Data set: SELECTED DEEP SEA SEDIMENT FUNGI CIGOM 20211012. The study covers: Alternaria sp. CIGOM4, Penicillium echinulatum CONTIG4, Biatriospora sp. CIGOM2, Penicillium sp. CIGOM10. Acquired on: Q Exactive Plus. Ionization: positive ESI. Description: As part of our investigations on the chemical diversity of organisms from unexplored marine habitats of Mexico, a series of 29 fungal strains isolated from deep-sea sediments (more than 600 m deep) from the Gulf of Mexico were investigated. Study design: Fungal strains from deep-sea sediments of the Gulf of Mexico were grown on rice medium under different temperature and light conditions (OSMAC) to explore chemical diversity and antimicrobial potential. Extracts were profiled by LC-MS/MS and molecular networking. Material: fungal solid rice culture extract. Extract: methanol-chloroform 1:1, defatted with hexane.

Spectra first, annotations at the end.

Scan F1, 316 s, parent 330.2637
57.071 <16> [C4H9+] 67.055 <81> [C5H7+] 69.071 <47> [C5H9+] 71.086 <15> [C5H11+] 79.055 <27> [C6H7+] 81.070 <100> [C6H9+] 83.050 <15> [C5H7O+] 83.086 <46> [C6H11+]
91.055 <17> [C7H7+] 93.070 <58> [C7H9+] 95.049 <15> [C6H7O+] 95.086 <58> [C7H11+] 97.065 <15> [C6H9O+] 97.102 <25> [C7H13+] 99.081 <18> [C6H11O+] 105.070 <17> [C8H9+]
107.086 <36> [C8H11+] 109.101 <85> [C8H13+] 111.081 <24> [C7H11O+] 119.086 <31> [C9H11+] 121.101 <50> 123.117 <37> [C9H15+] 125.096 <33> [C8H13O+] 133.101 <30> [C10H13+]
135.117 <31> 137.096 <21> [C9H13O+] 139.112 <45> [C9H15O+] 147.117 <29> [C11H15+] 149.132 <29> [C11H17+] 155.106 <84> [C9H15O2+] 161.132 <26> [C12H17+] 165.127 <15> [C11H17O+]
173.117 <44> [C9H17O3+] 193.122 <24> 211.132 <23> 277.216 <56> [C18H29O2+ (loss of 2 H2O + NH3)]
Scan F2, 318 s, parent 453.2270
70.066 <4> 86.097 <3> 132.102 <4> 133.101 <4> [C10H13+] 135.044 <5> [C8H7O2+] 209.115 <3> 217.158 <5> [C15H21O+] 219.065 <7> [C12H11O4+]
231.065 <100> [C13H11O4+] 232.068 <11> 243.170 <4> 247.060 <38> [C13H11O5+] 248.063 <5> 259.168 <3> 453.226 <13> [C27H33O6+ (precursor)]
Scan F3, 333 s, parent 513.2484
86.097 <5> 133.101 <3> 135.044 <14> [C8H7O2+] 187.148 <7> [C14H19+] 219.065 <5> [C12H11O4+] 231.065 <100> [C13H11O4+] 232.068 <14> 241.158 <7> [C17H21O+]
269.081 <11> [C16H13O4+] 417.205 <20> 418.209 <6> 435.217 <8> [C27H31O5+ (loss of C2H6O3)] 477.226 <4>
Scan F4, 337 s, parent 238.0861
81.070 <1> 83.050 <1> 95.086 <1> 105.034 <1> [C7H5O+] 109.101 <1> 119.049 <21> [C8H7O+] 120.053 <2> 121.101 <1>
238.086 <100> [C15H12NO2+ (precursor)]
Scan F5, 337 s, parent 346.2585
55.055 <39> [C4H7+] 57.034 <17> [C3H5O+] 67.055 <100> [C5H7+] 69.034 <17> [C4H5O+] 69.071 <42> [C5H9+] 71.013 <73> [C3H3O2+] 71.050 <21> [C4H7O+] 79.055 <43> [C6H7+]
81.034 <26> [C5H5O+] 81.070 <70> [C6H9+] 83.050 <42> [C5H7O+] 83.086 <46> [C6H11+] 86.097 <13> 91.055 <23> [C7H7+] 93.070 <69> [C7H9+] 95.049 <16> [C6H7O+]
95.086 <63> [C7H11+] 96.094 <20> 97.065 <19> [C6H9O+] 97.102 <19> [C7H13+] 105.070 <27> [C8H9+] 107.086 <30> [C8H11+] 109.065 <13> [C7H9O+] 109.101 <93> [C8H13+]
119.086 <34> [C9H11+] 121.101 <34> 125.096 <19> [C8H13O+] 131.085 <14> [C10H11+] 133.101 <26> [C10H13+] 135.117 <20> 139.112 <58> [C9H15O+] 147.117 <14> [C11H15+]
155.107 <20> [C9H15O2+] 172.133 <30> [C9H18NO2+] 173.117 <20> [C9H17O3+] 271.201 <23>
Scan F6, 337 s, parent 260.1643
55.055 <9> [C4H7+] 67.055 <23> [C5H7+] 81.070 <7> [C6H9+] 86.097 <15> [C5H12N+] 93.070 <7> [C7H9+] 95.086 <6> [C7H11+] 105.070 <11> [C8H9+] 109.101 <15> [C8H13+]
117.070 <7> [C9H9+] 119.086 <7> [C9H11+] 120.081 <9> [C8H10N+] 121.101 <7> 131.086 <7> [C10H11+] 133.101 <10> [C10H13+] 134.060 <36> [C8H8NO+] 145.065 <14> [C10H9O+]
146.060 <20> [C9H8NO+] 147.117 <11> [C11H15+] 148.075 <8> [C9H10NO+] 152.070 <10> [C8H10NO2+] 159.080 <9> [C11H11O+] 159.116 <13> [C12H15+] 160.075 <14> [C10H10NO+] 160.133 <14> [C8H18NO2+]
161.132 <7> [C12H17+ (loss of C4H5NO2)] 173.132 <11> [C13H17+ (loss of C3H5NO2)] 174.091 <10> [C11H12NO+ (loss of C5H10O)] 186.127 <8> [C13H16N+ (loss of C3H6O2)] 188.107 <8> [C12H14NO+ (loss of C4H8O)] 188.142 <7> 202.159 <57> [C14H20N+ (loss of C2H2O2)] 203.162 <8>
215.131 <7> 230.154 <94> [C15H20NO+ (loss of CH2O)] 231.157 <16> 260.164 <100> [C16H22NO2+ (precursor)]
Scan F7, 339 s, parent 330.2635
57.071 <18> [C4H9+] 67.055 <42> [C5H7+] 69.071 <45> [C5H9+] 71.086 <31> [C5H11+] 74.061 <83> 79.055 <25> [C6H7+] 81.070 <63> [C6H9+] 83.086 <22> [C6H11+]
85.102 <32> [C6H13+] 91.055 <17> [C7H7+] 93.070 <54> [C7H9+] 95.086 <100> [C7H11+] 97.101 <26> [C7H13+] 99.081 <42> [C6H11O+] 105.070 <20> [C8H9+] 107.086 <36> [C8H11+]
109.101 <31> [C8H13+] 113.096 <56> [C7H13O+] 119.085 <15> [C9H11+] 121.101 <84> 123.117 <17> [C9H15+] 125.096 <28> [C8H13O+] 133.101 <25> [C10H13+] 135.117 <32>
139.112 <44> [C9H15O+] 147.117 <27> [C11H15+] 149.059 <29> [C9H9O2+] 149.096 <23> [C10H13O+] 149.132 <16> [C11H17+] 151.112 <16> [C10H15O+] 161.132 <15> [C12H17+] 165.127 <19> [C11H17O+]
167.106 <16> [C10H15O2+] 223.063 <67> 277.216 <30> 299.061 <21>
Scan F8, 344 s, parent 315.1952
57.071 <12> [C4H9+] 67.055 <9> [C5H7+] 69.071 <16> [C5H9+] 71.086 <13> [C5H11+] 81.070 <27> [C6H9+] 83.086 <15> [C6H11+] 85.102 <6> [C6H13+] 95.086 <24> [C7H11+]
97.065 <6> [C6H9O+] 97.102 <22> [C7H13+] 107.086 <11> [C8H11+] 109.101 <22> [C8H13+] 111.117 <7> [C8H15+] 119.086 <6> [C9H11+] 121.065 <14> [C8H9O+] 121.101 <10>
123.117 <19> [C9H15+] 125.096 <7> [C8H13O+] 133.101 <7> [C10H13+] 135.117 <8> 141.127 <14> [C9H17O+] 147.117 <6> [C11H15+] 149.060 <7> [C9H9O2+] 149.096 <10> [C10H13O+]
155.143 <7> [C10H19O+] 161.096 <8> [C11H13O+] 161.132 <6> [C12H17+] 163.111 <7> [C11H15O+] 175.111 <7> [C12H15O+] 199.148 <10> [C15H19+] 241.195 <7> [C18H25+ (loss of C2H2O3)] 245.226 <6>
269.190 <24> [C19H25O+ (loss of CH2O2)] 271.205 <100> [C19H27O+ (loss of CO2)] 272.209 <22> 297.185 <7> [C20H25O2+ (loss of H2O)]
Scan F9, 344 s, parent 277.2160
55.055 <13> [C4H7+] 57.071 <15> [C4H9+] 67.055 <56> [C5H7+] 69.071 <27> [C5H9+] 71.086 <14> [C5H11+] 79.055 <47> [C6H7+] 81.070 <88> [C6H9+] 83.086 <19> [C6H11+]
91.055 <21> [C7H7+] 93.070 <94> [C7H9+] 95.086 <74> [C7H11+] 97.101 <14> [C7H13+] 99.081 <10> [C6H11O+] 105.070 <14> [C8H9+] 107.086 <81> [C8H11+] 109.101 <45> [C8H13+]
119.085 <18> [C9H11+] 120.044 <12> 121.101 <90> 123.117 <27> [C9H15+] 131.086 <10> [C10H11+] 132.081 <16> 133.101 <28> [C10H13+] 135.117 <100>
137.132 <18> [C10H17+] 147.117 <21> [C11H15+] 149.132 <46> [C11H17+] 159.117 <9> [C12H15+] 161.132 <15> [C12H17+] 163.148 <15> [C12H19+] 171.117 <11> 173.132 <10> [C13H17+]
175.148 <10> [C13H19+] 190.126 <16> 259.205 <10> 277.216 <84> [C18H29O2+ (precursor)]
Scan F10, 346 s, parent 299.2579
55.055 <13> [C4H7+] 57.071 <57> [C4H9+] 67.055 <38> [C5H7+] 69.071 <67> [C5H9+] 71.086 <83> [C5H11+] 81.070 <100> [C6H9+] 83.086 <86> [C6H11+] 85.102 <24> [C6H13+]
93.070 <21> [C7H9+] 95.086 <98> [C7H11+] 97.102 <71> [C7H13+] 105.070 <13> [C8H9+] 107.086 <32> [C8H11+] 109.101 <60> [C8H13+] 111.117 <34> [C8H15+] 119.086 <16> [C9H11+]
120.044 <18> 121.101 <29> 123.117 <47> [C9H15+] 133.101 <27> [C10H13+] 135.117 <20> 137.132 <19> [C10H17+] 141.127 <59> [C9H17O+] 144.102 <25>
145.101 <17> [C11H13+] 147.117 <20> [C11H15+] 149.132 <15> [C11H17+] 151.112 <18> [C10H15O+] 155.143 <58> [C10H19O+] 161.132 <17> [C12H17+] 163.148 <13> [C12H19+] 235.242 <11> [C17H31+ (loss of CH2O2 + H2O)]
245.226 <20> [C18H29+ (loss of 3 H2O)] 253.252 <17> 263.236 <14> 282.278 <32>
Scan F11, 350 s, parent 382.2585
69.071 <3> 73.029 <6> [C3H5O2+] 80.050 <10> [C5H6N+] 81.070 <8> [C6H9+] 83.086 <4> 86.097 <53> [C5H12N+] 89.060 <6> 93.070 <4>
95.086 <8> [C7H11+] 105.070 <3> 107.086 <3> 109.101 <5> [C8H13+] 119.086 <3> 121.101 <8> 132.102 <7> [C6H14NO2+] 133.101 <4>
135.117 <6> 145.101 <5> [C11H13+] 159.117 <3> 160.133 <100> [C8H18NO2+] 161.136 <9> 163.112 <12> [C11H15O+] 177.128 <3> 181.123 <3>
205.123 <6> [C13H17O2+] 290.213 <3> 380.316 <13>
Scan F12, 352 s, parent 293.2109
57.034 <20> [C3H5O+] 67.055 <27> [C5H7+] 69.071 <24> [C5H9+] 79.055 <16> [C6H7+] 81.070 <51> [C6H9+] 83.086 <25> [C6H11+] 85.065 <14> [C5H9O+] 91.055 <19> [C7H7+]
93.070 <35> [C7H9+] 95.049 <13> [C6H7O+] 95.086 <51> [C7H11+] 97.102 <13> [C7H13+] 99.081 <13> [C6H11O+] 105.070 <25> [C8H9+] 107.086 <32> [C8H11+] 109.065 <15> [C7H9O+]
109.101 <24> [C8H13+] 119.086 <40> [C9H11+] 121.101 <32> 123.081 <17> [C8H11O+] 123.117 <13> [C9H15+] 125.096 <13> [C8H13O+] 131.086 <19> [C10H11+] 133.101 <46> [C10H13+]
135.117 <23> 137.096 <22> [C9H13O+] 145.101 <16> [C11H13+] 147.117 <25> [C11H15+] 149.096 <13> [C10H13O+] 151.111 <19> [C10H15O+] 159.117 <15> [C12H15+] 163.111 <13> [C11H15O+]
219.174 <100> [C15H23O+ (loss of C3H6O2)] 220.177 <20> 275.200 <63> [C18H27O2+ (loss of H2O)] 293.211 <67> [C18H29O3+ (precursor)]
Scan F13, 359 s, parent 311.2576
55.055 <14> [C4H7+] 57.071 <30> [C4H9+] 67.055 <12> [C5H7+] 69.071 <86> [C5H9+] 71.086 <22> [C5H11+] 81.070 <45> [C6H9+] 83.086 <65> [C6H11+] 85.065 <24> [C5H9O+]
85.102 <12> [C6H13+] 93.070 <10> [C7H9+] 95.086 <56> [C7H11+] 97.102 <42> [C7H13+] 107.086 <24> [C8H11+] 109.101 <100> [C8H13+] 111.117 <28> [C8H15+] 121.101 <19>
123.117 <53> [C9H15+] 125.096 <11> [C8H13O+] 125.132 <29> [C9H17+] 133.101 <14> [C10H13+] 135.117 <20> 137.096 <8> [C9H13O+] 137.132 <20> [C10H17+] 147.117 <16> [C11H15+]
149.096 <10> [C10H13O+] 149.132 <26> [C11H17+] 151.112 <21> [C10H15O+] 151.148 <15> [C11H19+] 155.106 <10> [C9H15O2+] 161.132 <9> [C12H17+] 163.148 <11> [C12H19+] 165.127 <13> [C11H17O+]
175.148 <8> 177.088 <15> 207.210 <47> [C15H27+] 231.210 <13> [C17H27+ (loss of C2H8O3)]
Scan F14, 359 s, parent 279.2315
67.055 <66> [C5H7+] 68.058 <4> 69.071 <10> [C5H9+] 81.070 <98> [C6H9+] 82.074 <6> 83.086 <8> [C6H11+] 91.055 <4> [C7H7+] 93.070 <6> [C7H9+]
95.086 <100> [C7H11+] 96.089 <6> 97.101 <5> [C7H13+] 107.086 <9> [C8H11+] 109.101 <49> [C8H13+] 119.086 <4> 120.044 <24> 121.101 <10>
123.117 <35> [C9H15+] 131.085 <4> [C10H11+] 133.101 <4> [C10H13+] 134.096 <10> 135.117 <9> 137.132 <20> [C10H17+] 147.116 <4> [C11H15+] 149.132 <8> [C11H17+]
151.148 <6> [C11H19+] 159.117 <5> 163.112 <4> 163.148 <4> [C12H19+] 173.132 <10> 177.127 <4> 187.148 <5> 191.143 <4> [C13H19O+ (loss of C5H12O)]
209.154 <5> [C13H21O2+ (loss of C5H10)] 238.086 <4> 261.221 <4> 279.231 <16> [C18H31O2+ (precursor)]
Scan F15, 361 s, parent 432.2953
67.055 <6> [C5H7+] 69.071 <4> [C5H9+] 71.086 <3> 73.029 <25> [C3H5O2+] 79.055 <4> 81.070 <8> [C6H9+] 83.086 <4> 86.097 <67> [C5H12N+]
87.045 <5> [C4H7O2+] 91.055 <3> 93.070 <6> [C7H9+] 95.086 <7> [C7H11+] 97.102 <3> 99.081 <3> 103.039 <6> [C4H7O3+] 105.070 <3>
107.086 <5> [C8H11+] 109.102 <5> [C8H13+] 119.086 <3> 121.101 <4> 125.096 <5> [C8H13O+] 132.102 <100> [C6H14NO2+] 135.117 <4> 139.112 <3>
150.104 <4> 181.122 <5> [C11H17O2+] 223.132 <5> [C13H19O3+]
Scan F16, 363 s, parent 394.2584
81.070 <5> [C6H9+] 86.097 <63> [C5H12N+] 133.064 <5> [C9H9O+] 160.133 <100> [C8H18NO2+] 161.137 <7> 171.117 <5> [C13H15+] 175.112 <3> 189.127 <8> [C13H17O+]
217.122 <11> [C14H17O2+] 235.133 <7> [C14H19O3+] 302.211 <6>
Scan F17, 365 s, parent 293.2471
67.055 <55> [C5H7+] 69.071 <15> [C5H9+] 81.070 <99> [C6H9+] 82.074 <5> 83.086 <13> [C6H11+] 93.070 <8> [C7H9+] 95.086 <100> [C7H11+] 96.089 <6>
97.102 <10> [C7H13+] 105.070 <5> [C8H9+] 107.086 <11> [C8H11+] 109.101 <46> [C8H13+] 119.086 <5> [C9H11+] 121.101 <12> 123.117 <27> [C9H15+] 131.086 <5> [C10H11+]
133.101 <6> [C10H13+] 135.117 <10> 137.132 <26> [C10H17+] 145.101 <5> [C11H13+] 147.117 <5> [C11H15+] 149.132 <8> [C11H17+] 151.112 <5> [C10H15O+] 151.148 <16> [C11H19+]
159.117 <6> [C12H15+] 161.132 <5> [C12H17+] 163.112 <5> [C11H15O+] 163.148 <4> [C12H19+] 165.163 <5> [C12H21+] 173.132 <11> 177.128 <5> [C12H17O+] 187.148 <8>
209.153 <8> [C13H21O2+ (loss of C6H12)] 223.169 <7> [C14H23O2+ (loss of C5H10)] 275.236 <6> 293.246 <34> [C19H33O2+ (precursor)]
Scan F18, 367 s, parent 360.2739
55.055 <8> [C4H7+] 67.055 <62> [C5H7+] 69.071 <19> [C5H9+] 79.055 <13> [C6H7+] 81.070 <100> [C6H9+] 83.086 <16> [C6H11+] 85.065 <7> [C5H9O+] 93.070 <19> [C7H9+]
95.086 <98> [C7H11+] 96.089 <9> 97.065 <8> [C6H9O+] 97.102 <8> [C7H13+] 105.070 <9> [C8H9+] 107.086 <18> [C8H11+] 109.101 <47> [C8H13+] 111.081 <9> [C7H11O+]
113.096 <15> [C7H13O+] 119.086 <7> [C9H11+] 121.101 <18> 123.117 <57> [C9H15+] 131.086 <9> [C10H11+] 133.101 <11> [C10H13+] 135.117 <11> 137.132 <28> [C10H17+]
139.112 <11> [C9H15O+] 147.117 <14> [C11H15+] 149.132 <11> [C11H17+] 151.148 <7> [C11H19+] 159.116 <8> [C12H15+] 161.132 <8> [C12H17+] 163.075 <8> [C10H11O2+] 173.132 <10> [C13H17+]
187.147 <7> 195.138 <7> [C12H19O2+] 277.216 <8> [C18H29O2+ (loss of CH9NO3)] 279.231 <26> [C18H31O2+ (loss of CH7NO3)]

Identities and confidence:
F1 (330.2637): C18H36NO4+; most likely C18H32O4 as [M+NH4]+. No structure assigned.
F2 (453.2270): C27H33O6+; most likely C27H32O6 as [M+H]+. No structure assigned. Class: Naphthopyrans.
Chance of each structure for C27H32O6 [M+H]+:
  COc1ccc(-c2cc3c(c(=O)o2)CC2(O)C(C)(CCC4C(C)(C)C(=O)CCC42C)O3)cc1, p=0.06
  Arisugacin C, COc1ccc(-c2cc3c(c(=O)o2)CC2C(C)(CCC4(O)C(C)(C)C(=O)CCC24C)O3)cc1, p=0.05
  COc1ccc(-c2cc3c(c(=O)o2)C=C2C(C)(CCC4(O)C(C)(C)CCC(O)C24C)O3)cc1, p=0.04
  none of these, p=0.85
F3 (513.2484): C29H37O8+; most likely C29H36O8 as [M+H]+. No structure assigned. Class: Naphthopyrans.
Chance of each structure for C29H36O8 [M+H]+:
  Arisugacin D, COc1ccc(-c2cc3c(c(=O)o2)CC2(O)C(C)(CCC4(O)C(C)(C)C(OC(C)=O)CCC24C)O3)cc1, p=0.21
  none of these, p=0.79
F4 (238.0861): Best ion formula, uncertain: C15H12NO2+.
F5 (346.2585): Ion formula C18H36NO5+; adduct and structure open. Confidence 1.00.
F6 (260.1643): Ion formula C16H22NO2+; adduct and structure open.
F7 (330.2635): Ion formula C18H36NO4+; adduct and structure open. Confidence 1.00.
F8 (315.1952): Ion formula C20H27O3+; adduct and structure open. Confidence 0.99.
F9 (277.2160): Ion formula C18H29O2+; adduct and structure open. Confidence 1.00.
F10 (299.2579): Ion formula C18H35O3+; adduct and structure open. Class: Fatty Acyls.
F11 (382.2585): Ion formula C21H36NO5+; adduct and structure open. Class: Carboxylic acids and derivatives. Confidence 0.93.
F12 (293.2109): Ion formula C18H29O3+; adduct and structure open. Confidence 1.00.
F13 (311.2576): Ion formula C19H35O3+; adduct and structure open.
F14 (279.2315): Ion formula C18H31O2+; adduct and structure open. Class: Fatty Acyls. Confidence 1.00.
F15 (432.2953): C22H42NO7+; most likely C22H41NO7 as [M+H]+. No structure assigned. Class: Carboxylic acids and derivatives.
Chance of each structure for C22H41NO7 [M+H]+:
  CC(C)CC(NC(=O)CCCCCCCC(C)OC1OC(C)C(O)CC1O)C(=O)O (in silico), p=0.12
  CCC(C)C(NC(=O)CCCCCCCC(C)OC1OC(C)C(O)CC1O)C(=O)O (in silico), p=0.03
  none of these, p=0.85
F16 (394.2584): C22H36NO5+; most likely C22H35NO5 as [M+H]+. No structure assigned.
F17 (293.2471): Ion formula C19H33O2+; adduct and structure open. Class: Fatty Acyls.
F18 (360.2739): C19H38NO5+; most likely C19H34O5 as [M+NH4]+. No structure assigned. Class: Fatty Acyls. Confidence 0.94.
